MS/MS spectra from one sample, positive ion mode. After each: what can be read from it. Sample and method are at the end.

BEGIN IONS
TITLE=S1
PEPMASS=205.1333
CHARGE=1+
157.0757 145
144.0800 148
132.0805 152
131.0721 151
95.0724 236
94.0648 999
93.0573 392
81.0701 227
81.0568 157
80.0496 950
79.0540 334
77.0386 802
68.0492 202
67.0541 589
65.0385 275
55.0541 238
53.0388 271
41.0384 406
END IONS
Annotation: Likely formula C12H16N2O ([M+H]+, ion C12H17N2O+). Elutes at 282 s.

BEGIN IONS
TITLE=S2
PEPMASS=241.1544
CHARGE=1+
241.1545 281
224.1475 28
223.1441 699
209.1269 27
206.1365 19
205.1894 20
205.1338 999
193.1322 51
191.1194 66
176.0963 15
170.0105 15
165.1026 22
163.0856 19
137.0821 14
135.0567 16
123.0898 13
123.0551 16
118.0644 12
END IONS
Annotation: Likely formula C12H20N2O3 ([M+H]+, ion C12H21N2O3+). Elutes at 291 s.

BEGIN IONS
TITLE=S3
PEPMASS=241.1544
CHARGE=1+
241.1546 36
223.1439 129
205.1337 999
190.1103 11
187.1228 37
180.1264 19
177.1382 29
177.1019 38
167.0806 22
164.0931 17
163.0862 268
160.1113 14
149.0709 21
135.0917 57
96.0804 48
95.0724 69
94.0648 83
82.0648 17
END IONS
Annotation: Likely formula C12H20N2O3 ([M+H]+, ion C12H21N2O3+). Likely class: Diazines. Elutes at 288 s.
Candidates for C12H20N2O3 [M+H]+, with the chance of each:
CCC(C)(O)c1cnc(CC(C)C)c(=O)n1O: 0.24
CCC(C)(O)c1cnc(C(O)C(C)C)c(=O)[nH]1 (in silico): 0.03
other: 0.73

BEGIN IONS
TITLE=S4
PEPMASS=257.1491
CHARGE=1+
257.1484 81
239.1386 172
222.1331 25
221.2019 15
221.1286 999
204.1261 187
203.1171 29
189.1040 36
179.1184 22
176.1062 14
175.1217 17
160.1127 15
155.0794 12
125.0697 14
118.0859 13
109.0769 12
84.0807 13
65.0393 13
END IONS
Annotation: Likely formula C12H20N2O4 ([M+H]+, ion C12H21N2O4+). Likely class: Diazines. Elutes at 292 s.

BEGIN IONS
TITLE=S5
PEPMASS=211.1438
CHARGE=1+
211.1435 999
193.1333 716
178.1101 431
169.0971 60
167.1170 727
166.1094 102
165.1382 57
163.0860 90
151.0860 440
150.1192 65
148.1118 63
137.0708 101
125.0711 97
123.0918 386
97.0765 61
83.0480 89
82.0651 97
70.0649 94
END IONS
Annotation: Likely formula C11H18N2O2 ([M+H]+, ion C11H19N2O2+). Likely class: Diazines. Elutes at 286 s.

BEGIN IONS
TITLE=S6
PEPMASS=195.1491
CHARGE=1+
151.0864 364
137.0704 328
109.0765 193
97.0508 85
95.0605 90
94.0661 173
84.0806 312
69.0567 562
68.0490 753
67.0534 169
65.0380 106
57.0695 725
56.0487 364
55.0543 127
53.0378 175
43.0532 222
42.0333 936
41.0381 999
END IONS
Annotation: Ion formula C11H19N2O+; adduct and structure open. Elutes at 284 s.

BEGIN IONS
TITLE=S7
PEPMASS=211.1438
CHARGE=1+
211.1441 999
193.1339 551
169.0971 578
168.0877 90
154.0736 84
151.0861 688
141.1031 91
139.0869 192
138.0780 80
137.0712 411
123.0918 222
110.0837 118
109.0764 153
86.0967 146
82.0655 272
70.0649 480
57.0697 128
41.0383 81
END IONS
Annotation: Likely formula C11H18N2O2 ([M+H]+, ion C11H19N2O2+). Elutes at 280 s.
Candidates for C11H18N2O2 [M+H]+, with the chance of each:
1-hydroxy-6-(2-methylpropyl)-3-propan-2-ylpyrazin-2-one, CC(C)Cc1cnc(C(C)C)c(=O)n1O: 0.16
1-hydroxy-3-(2-methylpropyl)-6-propan-2-ylpyrazin-2-one, CC(C)Cc1ncc(C(C)C)n(O)c1=O: 0.12
Cyclo(proline-leucine), CC(C)CC1NC(=O)C2CCCN2C1=O: 0.08
other: 0.64

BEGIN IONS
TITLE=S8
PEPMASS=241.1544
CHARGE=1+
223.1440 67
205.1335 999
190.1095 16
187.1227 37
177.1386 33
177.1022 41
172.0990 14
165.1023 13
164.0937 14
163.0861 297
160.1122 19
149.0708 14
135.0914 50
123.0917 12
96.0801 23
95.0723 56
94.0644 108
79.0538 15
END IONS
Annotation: Likely formula C12H20N2O3 ([M+H]+, ion C12H21N2O3+). Likely class: Diazines. Elutes at 281 s.
Candidates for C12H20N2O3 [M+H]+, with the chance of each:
CCC(C)(O)c1cnc(CC(C)C)c(=O)n1O: 0.24
CCC(C)(O)c1cnc(C(O)C(C)C)c(=O)[nH]1 (in silico): 0.03
other: 0.73

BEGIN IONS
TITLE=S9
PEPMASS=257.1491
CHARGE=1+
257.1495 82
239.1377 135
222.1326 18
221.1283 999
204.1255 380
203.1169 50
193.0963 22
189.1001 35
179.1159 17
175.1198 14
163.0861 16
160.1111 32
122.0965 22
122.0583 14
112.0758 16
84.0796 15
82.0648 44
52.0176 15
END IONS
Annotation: Likely formula C12H20N2O4 ([M+H]+, ion C12H21N2O4+). Likely class: Diazines. Elutes at 290 s.

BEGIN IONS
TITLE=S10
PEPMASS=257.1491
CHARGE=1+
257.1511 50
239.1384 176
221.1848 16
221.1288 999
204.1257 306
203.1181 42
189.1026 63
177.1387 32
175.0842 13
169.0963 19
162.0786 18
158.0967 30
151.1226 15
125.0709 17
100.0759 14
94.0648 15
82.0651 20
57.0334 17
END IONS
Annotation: Likely formula C12H20N2O4 ([M+H]+, ion C12H21N2O4+). Likely class: Diazines. Elutes at 293 s.

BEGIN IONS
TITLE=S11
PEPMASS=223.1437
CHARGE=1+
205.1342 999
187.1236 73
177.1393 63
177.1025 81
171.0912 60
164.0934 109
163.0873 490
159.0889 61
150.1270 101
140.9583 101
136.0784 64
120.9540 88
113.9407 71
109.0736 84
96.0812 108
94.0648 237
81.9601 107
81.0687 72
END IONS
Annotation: Ion formula C12H19N2O2+; adduct and structure open. Elutes at 287 s.

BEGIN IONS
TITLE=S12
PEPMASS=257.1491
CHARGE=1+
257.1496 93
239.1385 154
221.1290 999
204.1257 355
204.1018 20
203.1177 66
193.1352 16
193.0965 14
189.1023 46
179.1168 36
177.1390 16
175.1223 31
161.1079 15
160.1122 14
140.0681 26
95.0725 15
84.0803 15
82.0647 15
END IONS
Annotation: Likely formula C12H20N2O4 ([M+H]+, ion C12H21N2O4+). Likely class: Diazines. Elutes at 287 s.

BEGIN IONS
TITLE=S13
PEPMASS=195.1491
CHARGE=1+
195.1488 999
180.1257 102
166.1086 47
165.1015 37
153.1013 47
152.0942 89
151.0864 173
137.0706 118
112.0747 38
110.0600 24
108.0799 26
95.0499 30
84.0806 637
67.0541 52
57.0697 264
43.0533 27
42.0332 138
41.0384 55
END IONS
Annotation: Ion formula C11H19N2O+; adduct and structure open. Elutes at 284 s.

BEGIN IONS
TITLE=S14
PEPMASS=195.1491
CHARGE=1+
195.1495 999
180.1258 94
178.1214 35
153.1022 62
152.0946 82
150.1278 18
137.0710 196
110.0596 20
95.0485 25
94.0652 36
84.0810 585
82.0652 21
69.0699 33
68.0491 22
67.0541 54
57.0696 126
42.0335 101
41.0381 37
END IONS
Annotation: Ion formula C11H19N2O+; adduct and structure open. Elutes at 277 s.

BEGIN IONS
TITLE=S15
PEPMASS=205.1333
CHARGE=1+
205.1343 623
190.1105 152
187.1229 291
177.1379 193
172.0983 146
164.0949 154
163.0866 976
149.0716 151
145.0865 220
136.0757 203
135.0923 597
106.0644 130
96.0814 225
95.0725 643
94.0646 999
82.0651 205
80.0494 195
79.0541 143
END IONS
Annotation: Ion formula C12H17N2O+; adduct and structure open. Elutes at 287 s.

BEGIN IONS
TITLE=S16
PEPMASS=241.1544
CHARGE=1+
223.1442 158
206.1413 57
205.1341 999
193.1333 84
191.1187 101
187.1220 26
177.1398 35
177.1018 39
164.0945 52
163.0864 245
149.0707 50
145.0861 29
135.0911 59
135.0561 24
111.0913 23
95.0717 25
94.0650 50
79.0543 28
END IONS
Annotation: Likely formula C12H20N2O3 ([M+H]+, ion C12H21N2O3+). Likely class: Diazines. Elutes at 292 s.
Candidates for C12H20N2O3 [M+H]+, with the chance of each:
CCC(C)(O)c1cnc(CC(C)C)c(=O)n1O: 0.24
CCC(C)(O)c1cnc(C(O)C(C)C)c(=O)[nH]1 (in silico): 0.03
other: 0.73

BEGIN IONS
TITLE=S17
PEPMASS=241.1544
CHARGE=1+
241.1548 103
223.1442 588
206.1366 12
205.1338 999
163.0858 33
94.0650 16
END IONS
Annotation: Likely formula C12H20N2O3 ([M+H]+, ion C12H21N2O3+). Elutes at 285 s.

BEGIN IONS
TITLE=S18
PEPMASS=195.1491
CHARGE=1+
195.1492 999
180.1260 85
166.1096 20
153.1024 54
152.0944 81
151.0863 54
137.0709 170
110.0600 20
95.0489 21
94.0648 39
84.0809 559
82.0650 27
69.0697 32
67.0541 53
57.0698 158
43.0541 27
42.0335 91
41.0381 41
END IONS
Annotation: Ion formula C11H19N2O+; adduct and structure open. Elutes at 280 s.

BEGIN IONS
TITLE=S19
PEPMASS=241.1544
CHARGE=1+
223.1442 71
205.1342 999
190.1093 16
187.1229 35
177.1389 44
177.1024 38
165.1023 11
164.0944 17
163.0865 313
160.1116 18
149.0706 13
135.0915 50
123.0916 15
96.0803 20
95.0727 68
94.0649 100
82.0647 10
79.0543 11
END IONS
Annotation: Likely formula C12H20N2O3 ([M+H]+, ion C12H21N2O3+). Likely class: Diazines. Elutes at 283 s.
Candidates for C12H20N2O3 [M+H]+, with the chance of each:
CCC(C)(O)c1cnc(CC(C)C)c(=O)n1O: 0.24
CCC(C)(O)c1cnc(C(O)C(C)C)c(=O)[nH]1 (in silico): 0.03
other: 0.73

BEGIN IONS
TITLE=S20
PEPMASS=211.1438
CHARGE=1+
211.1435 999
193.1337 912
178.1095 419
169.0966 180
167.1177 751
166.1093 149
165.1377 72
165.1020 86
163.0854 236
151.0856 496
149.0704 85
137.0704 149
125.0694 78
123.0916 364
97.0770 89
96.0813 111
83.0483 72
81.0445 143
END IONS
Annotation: Likely formula C11H18N2O2 ([M+H]+, ion C11H19N2O2+). Likely class: Diazines. Elutes at 288 s.

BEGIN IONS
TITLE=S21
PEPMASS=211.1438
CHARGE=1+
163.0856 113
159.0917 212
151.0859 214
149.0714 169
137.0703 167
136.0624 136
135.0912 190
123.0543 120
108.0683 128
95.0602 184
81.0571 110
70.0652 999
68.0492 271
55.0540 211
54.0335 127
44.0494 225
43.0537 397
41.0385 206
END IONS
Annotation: Likely formula C11H18N2O2 ([M+H]+, ion C11H19N2O2+). Elutes at 278 s.
Candidates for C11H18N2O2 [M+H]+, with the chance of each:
1-hydroxy-6-(2-methylpropyl)-3-propan-2-ylpyrazin-2-one, CC(C)Cc1cnc(C(C)C)c(=O)n1O: 0.05
Cyclo(proline-leucine), CC(C)CC1NC(=O)C2CCCN2C1=O: 0.05
other: 0.90

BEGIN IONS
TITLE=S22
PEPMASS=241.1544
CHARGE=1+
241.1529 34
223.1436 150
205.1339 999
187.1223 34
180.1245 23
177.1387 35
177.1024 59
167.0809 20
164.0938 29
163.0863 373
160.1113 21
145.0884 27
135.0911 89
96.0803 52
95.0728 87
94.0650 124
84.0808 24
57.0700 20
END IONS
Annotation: Likely formula C12H20N2O3 ([M+H]+, ion C12H21N2O3+). Likely class: Diazines. Elutes at 289 s.
Candidates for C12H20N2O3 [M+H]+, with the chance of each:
CCC(C)(O)c1cnc(CC(C)C)c(=O)n1O: 0.24
CCC(C)(O)c1cnc(C(O)C(C)C)c(=O)[nH]1 (in silico): 0.03
other: 0.73

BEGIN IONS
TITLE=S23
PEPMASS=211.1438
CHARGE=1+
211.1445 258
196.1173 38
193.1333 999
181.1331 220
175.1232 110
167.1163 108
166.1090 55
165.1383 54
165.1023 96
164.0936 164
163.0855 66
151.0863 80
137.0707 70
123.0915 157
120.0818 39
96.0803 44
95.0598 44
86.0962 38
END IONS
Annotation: Likely formula C11H18N2O2 ([M+H]+, ion C11H19N2O2+). Elutes at 291 s.

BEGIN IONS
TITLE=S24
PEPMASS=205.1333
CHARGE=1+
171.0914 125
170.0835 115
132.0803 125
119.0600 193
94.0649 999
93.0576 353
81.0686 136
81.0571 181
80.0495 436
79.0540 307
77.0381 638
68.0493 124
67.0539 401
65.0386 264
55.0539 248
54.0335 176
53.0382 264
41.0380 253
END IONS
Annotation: Likely formula C12H16N2O ([M+H]+, ion C12H17N2O+). Elutes at 285 s.

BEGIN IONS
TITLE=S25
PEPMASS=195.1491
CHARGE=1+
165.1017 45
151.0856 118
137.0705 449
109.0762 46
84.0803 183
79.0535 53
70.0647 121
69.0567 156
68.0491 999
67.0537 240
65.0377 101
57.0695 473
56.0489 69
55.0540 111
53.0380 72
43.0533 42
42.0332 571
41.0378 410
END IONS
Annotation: Ion formula C11H19N2O+; adduct and structure open. Elutes at 281 s.

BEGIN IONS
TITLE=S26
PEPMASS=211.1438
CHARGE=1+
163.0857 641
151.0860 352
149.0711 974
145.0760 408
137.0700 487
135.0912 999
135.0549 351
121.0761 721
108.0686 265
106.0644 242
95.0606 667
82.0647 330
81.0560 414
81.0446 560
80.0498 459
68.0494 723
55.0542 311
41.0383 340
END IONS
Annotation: Ion formula C11H19N2O2+; adduct and structure open. Elutes at 291 s.

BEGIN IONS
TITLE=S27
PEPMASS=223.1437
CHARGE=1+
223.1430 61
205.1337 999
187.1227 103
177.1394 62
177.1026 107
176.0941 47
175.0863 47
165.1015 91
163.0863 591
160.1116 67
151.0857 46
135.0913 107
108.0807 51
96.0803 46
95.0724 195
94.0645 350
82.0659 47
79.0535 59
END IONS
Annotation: Ion formula C12H19N2O2+; adduct and structure open. Elutes at 282 s.

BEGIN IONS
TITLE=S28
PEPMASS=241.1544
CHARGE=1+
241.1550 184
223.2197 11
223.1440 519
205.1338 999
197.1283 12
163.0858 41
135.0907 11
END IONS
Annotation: Likely formula C12H20N2O3 ([M+H]+, ion C12H21N2O3+). Likely class: Diazines. Elutes at 288 s.

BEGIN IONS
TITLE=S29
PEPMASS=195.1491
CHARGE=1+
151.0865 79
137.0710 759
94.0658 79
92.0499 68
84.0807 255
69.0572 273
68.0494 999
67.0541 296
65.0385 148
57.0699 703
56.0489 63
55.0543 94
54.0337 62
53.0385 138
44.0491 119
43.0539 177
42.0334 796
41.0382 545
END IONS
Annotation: Ion formula C11H19N2O+; adduct and structure open. Elutes at 280 s.

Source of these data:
Source: Aspergillus section Flavi
Mass spectrometer: Agilent Quadrupole Time-of-Flight LC/MS
Sample: extract: isopropanol:ethyl acetate (1:3) with 1% formic acid; material: agar culture plugs; time: 7 days; medium: Czapek yeast agar (CYA)
Data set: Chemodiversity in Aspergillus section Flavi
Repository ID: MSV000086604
